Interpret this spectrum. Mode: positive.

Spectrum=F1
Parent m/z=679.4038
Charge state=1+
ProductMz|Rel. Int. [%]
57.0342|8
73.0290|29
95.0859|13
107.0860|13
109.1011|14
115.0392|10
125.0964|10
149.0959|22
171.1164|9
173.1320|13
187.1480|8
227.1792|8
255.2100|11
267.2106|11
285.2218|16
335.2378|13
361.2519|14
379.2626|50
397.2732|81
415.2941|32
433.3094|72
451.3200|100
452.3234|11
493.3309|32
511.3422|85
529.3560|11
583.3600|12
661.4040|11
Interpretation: Composition C37H59O11+; not identified further. Confidence 1.00. tR 390 s.
Assigned peaks: m/z 529.3560 C25H53O11+ (C12H6 lost) | m/z 511.3422 C32H47O5+ (C5H12O6 lost) | m/z 451.3200 C30H43O3+ | m/z 397.2732 C26H37O3+ | m/z 379.2626 C26H35O2+ | m/z 361.2519 C26H33O+ | m/z 335.2378 C24H31O+ | m/z 285.2218 C20H29O+ | m/z 267.2106 C20H27+ | m/z 255.2100 C19H27+ | m/z 227.1792 C17H23+ | m/z 187.1480 C14H19+ | m/z 173.1320 C13H17+ | m/z 171.1164 C13H15+ | m/z 149.0959 C10H13O+ | m/z 115.0392 C5H7O3+ | m/z 109.1011 C8H13+ | m/z 107.0860 C8H11+ | m/z 95.0859 C7H11+ | m/z 73.0290 C3H5O2+ | m/z 57.0342 C3H5O+

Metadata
Organism: Actaea racemosa
MS platform: Orbitrap Fusion
Sample: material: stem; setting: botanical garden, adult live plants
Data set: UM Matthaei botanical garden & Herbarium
